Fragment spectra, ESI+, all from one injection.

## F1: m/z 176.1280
(58.066,68) "C3H8N+"
(60.081,64) "C3H10N+"
(70.065,67) "C4H8N+"
(100.112,110) "C6H14N+ loss of C2H4O3"
(113.070,65)
(114.128,198) "C7H16N+ loss of CH2O3"
(117.055,51) "C5H9O3+ loss of C3H9N"
(144.102,60) "C7H14NO2+ loss of CH4O"
(159.076,80)
(176.128,1000) "precursor"
ID: Composition C8H18NO3+; not identified further. RT 0.8 min.

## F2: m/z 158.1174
(112.112,170) "C7H14N+ loss of CH2O2"
(140.107,1000) "C8H14NO+ loss of H2O"
(158.117,307) "precursor"
ID: C8H16NO2+; most likely C8H15NO2 as [M+H]+. No structure assigned. RT 0.9 min.
Chance of each structure for C8H15NO2 [M+H]+: 1-[(2S)-2-hydroxypropyl]piperidin-2-one, CC(O)CN1CCCCC1=O, p=0.10 | something else, p=0.90

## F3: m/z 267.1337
(56.050,92) "C3H6N+"
(58.066,56) "C3H8N+"
(74.060,1000) "C3H8NO+"
(84.044,44) "C4H6NO+"
(101.071,32) "C4H9N2O+"
(120.081,446) "C8H10N+ phenylalanine immonium"
(166.086,613) "C9H12NO2+ (*NC(Cc1ccccc1)C(=O)O)"
(221.128,82) "C12H17N2O2+ loss of CH2O2"
(267.134,106) "precursor"
ID: Level 2: H-Thr-Phe-OH | C13H18N2O4 | [M+H]+ | CC(O)C(N)C(=O)NC(Cc1ccccc1)C(=O)O. Compound class: Organic acids and derivatives > Carboxylic acids and derivatives. RT 0.9 min.

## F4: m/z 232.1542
(60.081,118) "C3H10N+"
(72.081,31)
(85.028,1000) "C4H5O2+"
(110.071,360)
(173.081,180) "C8H13O4+ loss of C3H9N"
(232.154,306) "precursor"
ID: [M]+ of CAR 4:0, C11H22NO4; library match, given at the level the spectrum supports. (acylcarnitine). RT 0.9 min.

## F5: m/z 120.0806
(56.050,27) "C3H6N+ loss of C5H4"
(59.073,25)
(91.054,24) "C7H7+ loss of CH3N"
(92.049,25) "C6H6N+ loss of C2H4"
(93.070,70) "C7H9+ loss of HCN"
(97.007,105)
(102.022,152)
(102.091,45)
(103.054,280) "C8H7+ loss of NH3"
(120.081,1000) "precursor"
ID: Composition C8H10N+; not identified further. RT 0.9 min.

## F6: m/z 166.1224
(70.065,32)
(91.054,89) "C7H7+ loss of C3H9NO"
(103.054,36) "C8H7+ loss of C2H9NO"
(120.081,868) "C8H10N+ loss of C2H6O"
(131.085,37) "C10H11+ loss of H2O + NH3"
(138.127,76) "C9H16N+ loss of CO"
(142.967,150)
(148.086,32)
(148.112,67) "C10H14N+ loss of H2O"
(166.122,1000) "precursor"
ID: Composition C10H16NO+; not identified further. RT 0.9 min.

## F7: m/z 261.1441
(84.044,344) "C4H6NO+"
(86.096,1000) "C5H12N+"
(130.050,130) "C5H8NO3+"
(132.102,544) "C6H14NO2+"
(142.050,51) "C6H8NO3+"
(150.059,67)
(167.081,62)
(198.112,126) "C10H16NO3+ loss of CH5NO2"
(244.118,108) "C11H18NO5+ loss of NH3"
(261.143,78) "precursor"
ID: [M+H]+, C11H20N2O5, O=C(O)C(N)CCC(=O)NC(CC(C)C)C(=O)O, gamma-Glutamylleucine [level 2] Stereochemistry is not determined. Compound class: Organic acids and derivatives / Carboxylic acids and derivatives. RT 1.0 min.

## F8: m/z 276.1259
(67.054,147) "C5H7+"
(81.070,154) "C6H9+"
(85.028,206) "C4H5O2+"
(105.070,127) "C8H9+"
(107.085,107) "C8H11+"
(109.101,149) "C8H13+"
(126.022,1000) "C2H8NO3S+"
(133.101,328)
(151.112,215) "C10H15O+"
(276.126,292) "precursor"
ID: Composition C12H22NO4S+; not identified further. Likely class: Fatty Acyls. RT 1.0 min.

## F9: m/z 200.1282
(79.054,47) "C6H7+"
(97.065,36)
(125.060,219) "C7H9O2+ loss of C3H9NO"
(127.032,48)
(141.048,72)
(154.122,61) "C9H16NO+ loss of CH2O2"
(182.117,1000) "C10H16NO2+ loss of H2O"
(200.128,517) "precursor"
ID: Composition C10H18NO3+; not identified further. RT 1.1 min.

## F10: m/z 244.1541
(60.081,88) "C3H10N+"
(83.049,117) "C5H7O+"
(85.028,1000) "C4H5O2+"
(101.060,63) "C5H9O2+"
(141.048,181)
(185.080,253) "C9H13O4+ loss of C3H9N"
(200.121,57)
(244.154,257) "precursor"
ID: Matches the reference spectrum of CAR 5:1: C12H22NO4, ion [M]+. (acylcarnitine). RT 1.2 min.

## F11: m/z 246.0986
(133.076,63) "C8H9N2+"
(158.071,56) "C9H8N3+ loss of C2H4N2O2"
(159.055,61) "C9H7N2O+ loss of C2H5N3O"
(186.066,61) "C10H8N3O+ loss of CH4N2O"
(187.050,405) "C10H7N2O2+ loss of CH5N3"
(193.061,212)
(203.092,316) "C10H11N4O+ loss of HNCO"
(217.072,379) "C10H9N4O2+ loss of CH3N"
(229.072,317) "C11H9N4O2+ loss of NH3"
(246.098,1000) "precursor"
ID: C11H12N5O2+; most likely C11H11N5O2 as [M+H]+. No structure assigned. RT 1.2 min.
Chance of each structure for C11H11N5O2 [M+H]+: N=C1NC(=O)C(=C2CCNC(=O)c3[nH]ccc32)N1, p=0.50 | NC1=NC(=C2CNC(=O)c3[nH]ccc3C2)C(=O)N1, p=0.06 | something else, p=0.44

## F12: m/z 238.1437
(107.085,131) "C8H11+"
(134.096,241) "C9H12N+"
(135.104,298) "C9H13N+•"
(136.112,155) "C9H14N+"
(148.112,115) "C10H14N+ loss of C3H6O3"
(176.143,278) "C12H18N+ loss of CH2O3"
(192.138,151) "C12H18NO+ loss of CH2O2"
(194.154,631) "C12H20NO+ loss of CO2"
(220.133,275) "C13H18NO2+ loss of H2O"
(238.144,1000) "precursor"
ID: C13H20NO3+; most likely C13H19NO3 as [M+H]+. No structure assigned. RT 1.2 min.

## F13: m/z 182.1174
(58.065,61) "C3H8N+"
(72.081,31) "C4H10N+"
(79.054,65) "C6H7+"
(81.070,45) "C6H9+"
(84.081,23) "C5H10N+ loss of C5H6O2"
(97.065,48) "C6H9O+ loss of C4H7NO"
(125.060,269) "C7H9O2+ loss of C3H7N"
(154.122,55) "C9H16NO+ loss of CO"
(176.980,26)
(182.117,1000) "precursor"
ID: Composition C10H16NO2+; not identified further. RT 1.3 min.

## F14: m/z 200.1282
(79.054,38)
(81.070,34)
(97.065,32)
(125.060,354) "C7H9O2+ loss of C3H9NO"
(127.032,53)
(141.048,73)
(154.122,79) "C9H16NO+ loss of CH2O2"
(176.980,33)
(182.117,1000) "C10H16NO2+ loss of H2O"
(200.128,562) "precursor"
ID: Composition C10H18NO3+; not identified further. RT 1.4 min.

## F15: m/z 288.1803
(60.081,107) "C3H10N+"
(67.054,35)
(85.028,158) "C4H5O2+"
(85.065,1000) "C5H9O+"
(127.075,31)
(145.049,34)
(145.086,106) "C7H13O3+"
(229.107,135) "C11H17O5+ loss of C3H9N"
(288.180,774) "precursor"
ID: C14H26NO5+; most likely C14H25NO5 as [M+H]+. No structure assigned. RT 1.5 min.

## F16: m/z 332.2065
(60.081,123) "C3H10N+"
(71.049,405) "C4H7O+"
(85.028,291) "C4H5O2+"
(85.065,82) "C5H9O+"
(93.070,71) "C7H9+"
(129.091,144) "C7H13O2+"
(153.091,67) "C9H13O2+"
(213.076,191)
(237.111,83)
(332.206,1000) "precursor"
ID: Level 3: CAR 9:1;O2 | C16H29NO6 | [M+H]+. RT 1.5 min.

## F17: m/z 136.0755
(91.054,1000) "C7H7+ loss of CH3NO"
ID: Composition C8H10NO+; not identified further. Likely class: Benzene and substituted derivatives. RT 1.6 min.

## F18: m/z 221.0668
(90.976,63)
(105.045,53) "C6H5N2+"
(132.055,175) "C7H6N3+ loss of C2H3NO3"
(160.050,514) "C8H6N3O+ loss of CH3NO2"
(165.041,121) "C6H5N4O2+ (*c1cnc2[nH]c(=O)[nH]c(=O)c2n1)"
(166.024,40) "C6H4N3O3+ loss of C3H5N"
(185.046,41) "C9H5N4O+ loss of 2 H2O"
(186.030,259)
(203.056,935) "C9H7N4O2+ loss of H2O"
(221.067,1000) "precursor"
ID: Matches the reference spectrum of 6-propionylpteridine-2,4(1H,3H)-dione. Formula C9H8N4O3, ion [M+H]+, structure n1cc(C(=O)CC)nc2c(=O)[nH]c(=O)[nH]c12. Compound class: Organoheterocyclic compounds / Pteridines and derivatives. RT 1.7 min.

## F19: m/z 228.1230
(80.049,40) "C5H6N+"
(99.080,150) "C6H11O+"
(126.091,80) "C7H12NO+"
(131.049,45) "C9H7O+ loss of C2H11NO3"
(140.106,37) "C8H14NO+ loss of C3H4O3"
(166.086,61) "C9H12NO2+ loss of C2H6O2"
(170.081,61) "C8H12NO3+ loss of C3H6O"
(184.097,227) "C9H14NO3+ loss of C2H4O"
(210.112,40) "C11H16NO3+ loss of H2O"
(228.123,1000) "precursor"
ID: Composition C11H18NO4+; not identified further. RT 1.8 min.

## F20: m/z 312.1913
(60.056,132)
(70.065,134) "C4H8N+"
(96.081,1000) "C6H10N+"
(112.112,461) "C7H14N+"
(201.849,50)
(209.165,505) "C12H21N2O+"
(213.051,50)
(215.138,252) "C10H19N2O3+ loss of C5H7NO"
(252.980,170)
(312.190,702) "precursor"
ID: Ion formula probably C15H26N3O4+. Another ion of the same compound would help confirm this. RT 1.9 min.

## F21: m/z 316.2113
(62.061,48) "C2H8NO+"
(72.081,34)
(81.070,77) "C6H9+"
(86.097,54) "C5H12N+"
(102.091,1000) "C5H12NO+"
(115.039,41) "C5H7O3+"
(123.117,223)
(128.107,42) "C7H14NO+"
(270.012,47)
(316.211,423) "precursor"
ID: C16H30NO5+; most likely C16H29NO5 as [M+H]+. No structure assigned. Likely class: Fatty Acyls. RT 2.0 min.
Chance of each structure for C16H29NO5 [M+H]+: COC(=O)CCC(=O)OCCN1C(C)(C)CC(O)CC1(C)C, p=0.10 | CC1(C)CC(OC(=O)CCCC(=O)O)CC(C)(C)N1CCO (in silico), p=0.04 | COC(=O)CCC(=O)OC1CC(C)(C)N(CCO)C(C)(C)C1 (in silico), p=0.04 | something else, p=0.82

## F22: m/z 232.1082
(85.028,83) "C4H5O2+"
(110.071,1000) "C5H8N3+"
(135.043,50) "C8H7O2+ loss of C4H7N3"
(136.062,444)
(173.070,44)
(232.108,967) "precursor"
ID: C12H14N3O2+; most likely C12H13N3O2 as [M+H]+. No structure assigned. Likely class: Benzodioxoles. RT 2.0 min.
Chance of each structure for C12H13N3O2 [M+H]+: Preclathridine A, Cn1cc(Cc2ccc3c(c2)OCO3)nc1N, p=0.25 | 4-(1,3-benzodioxol-5-ylmethyl)-5-methyl-1H-imidazol-2-amine, Cc1[nH]c(N)nc1Cc1ccc2c(c1)OCO2, p=0.24 | something else, p=0.51

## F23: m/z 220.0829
(159.066,40) "C8H7N4+ loss of CH3NO2"
(164.057,25) "C6H6N5O+ (*c1cnc2[nH]c(N)nc(=O)c2n1)"
(175.061,52) "C8H7N4O+ loss of CH3NO"
(177.077,44) "C8H9N4O+ loss of HNCO"
(178.073,34) "C7H8N5O+ loss of C2H2O"
(185.046,68) "C9H5N4O+ loss of H2O + NH3"
(192.088,113) "C8H10N5O+ loss of CO"
(193.072,17) "C8H9N4O2+ loss of HCN"
(202.072,168) "C9H8N5O+ loss of H2O"
(220.083,1000) "precursor"
ID: C9H9N5O2, [M+H]+, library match (level 2). SMILES CCC(=O)c1cnc2[nH]c(N)nc(=O)c2n1. RT 2.0 min.

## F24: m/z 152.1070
(93.070,35) "C7H9+ loss of C2H5NO"
(107.085,70) "C8H11+ loss of CH3NO"
(110.035,51)
(110.060,44) "C6H8NO+ loss of C3H6"
(111.080,377) "C7H11O+ loss of C2H3N"
(124.112,238) "C8H14N+ loss of CO"
(128.045,54)
(135.030,38)
(137.083,391) "C8H11NO+•"
(152.107,1000) "precursor"
ID: Composition C9H14NO+; not identified further. RT 2.1 min.

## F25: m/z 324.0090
(101.059,131) "C5H9O2+"
(163.111,131)
(202.085,960) "C10H10N4O+•"
(245.090,490) "C11H11N5O2+•"
(264.960,245) "C10H6BrN2O2+ loss of CH5N3"
(270.971,226) "C7H6BrN5O2+•"
(281.003,120) "C10H10BrN4O+ loss of HNCO"
(294.982,240) "C10H8BrN4O2+ loss of CH3N"
(306.982,206) "C11H8BrN4O2+ loss of NH3"
(324.009,1000) "precursor"
ID: C11H11BrN5O2+; most likely C11H10BrN5O2 as [M+H]+. No structure assigned. Likely class: Pyrroloazepines. RT 2.1 min.
Chance of each structure for C11H10BrN5O2 [M+H]+: 10Z-Hymenialdisine, NC1=NC(=O)C(=C2CCNC(=O)c3[nH]c(Br)cc32)N1, p=0.30 | Nc1nc(O)c(C2=CCNC(=O)c3[nH]cc(Br)c32)[nH]1, p=0.19 | something else, p=0.51

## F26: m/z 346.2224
(60.081,124) "C3H10N+"
(81.070,108) "C6H9+"
(85.028,261) "C4H5O2+"
(107.085,119) "C8H11+"
(125.096,345) "C8H13O+"
(143.107,265) "C8H15O2+"
(213.075,97)
(221.114,112)
(269.138,110) "C14H21O5+ loss of C3H11NO"
(346.222,1000) "precursor"
ID: CAR 10:1;O2, C17H31NO6, [M+H]+; acylcarnitine by its class-specific fragments. RT 2.1 min.

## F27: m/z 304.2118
(60.081,116) "C3H10N+"
(85.028,1000) "C4H5O2+"
(97.101,82) "C7H13+"
(125.096,118) "C8H13O+"
(144.102,32)
(148.004,158)
(227.128,243) "C12H19O4+ loss of C3H11NO"
(286.108,38)
(304.211,550) "precursor"
ID: CAR 8:0;O, C15H29NO5, [M+H]+; acylcarnitine by its class-specific fragments. RT 2.2 min.

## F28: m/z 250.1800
(58.066,77) "C3H8N+"
(91.054,708) "C7H7+"
(158.117,322) "C8H16NO2+ loss of C7H8"
(250.180,1000) "precursor"
ID: C15H24NO2+; most likely C15H24NO2 as [M]+. No structure assigned. Likely class: Benzene and substituted derivatives. RT 2.2 min.
Chance of each structure for C15H24NO2 [M]+: C[N+](C)(CCCCCC(=O)O)Cc1ccccc1 (in silico), p=0.23 | something else, p=0.77

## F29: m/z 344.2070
(57.034,162) "C3H5O+"
(60.081,170) "C3H10N+"
(85.028,300) "C4H5O2+"
(89.060,514) "C4H9O2+"
(95.086,269) "C7H11+"
(133.086,288)
(141.091,331) "C8H13O2+"
(165.091,120) "C10H13O2+"
(213.077,196) "C10H13O5+"
(344.206,1000) "precursor"
ID: Lipid: CAR 10:2;O2 (C17H29NO6, [M+H]+). RT 2.2 min.

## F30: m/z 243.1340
(84.044,685) "C4H6NO+"
(86.096,1000) "C5H12N+"
(102.091,62) "C5H12NO+"
(129.066,68) "C5H9N2O2+"
(132.102,597) "C6H14NO2+"
(141.048,60)
(141.066,60) "C6H9N2O2+"
(197.128,455) "C10H17N2O2+ loss of CH2O2"
(243.134,79) "precursor"
ID: C11H19N2O4+; most likely C11H18N2O4 as [M+H]+. No structure assigned. Likely class: Carboxylic acids and derivatives. RT 2.3 min.
Chance of each structure for C11H18N2O4 [M+H]+: 3-(5-butan-2-yl-3,6-dioxopiperazin-2-yl)propanoic acid, CCC(C)C1NC(=O)C(CCC(=O)O)NC1=O, p=0.04 | PyroglutamylIsoleucine, CCC(C)C(NC(=O)C1CCC(=O)N1)C(=O)O, p=0.04 | Pyroglutamylleucine, CC(C)CC(NC(=O)C1CCC(=O)N1)C(=O)O, p=0.04 | something else, p=0.88

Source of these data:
Source given for the study: environmental samples
MS platform: Q Exactive
Study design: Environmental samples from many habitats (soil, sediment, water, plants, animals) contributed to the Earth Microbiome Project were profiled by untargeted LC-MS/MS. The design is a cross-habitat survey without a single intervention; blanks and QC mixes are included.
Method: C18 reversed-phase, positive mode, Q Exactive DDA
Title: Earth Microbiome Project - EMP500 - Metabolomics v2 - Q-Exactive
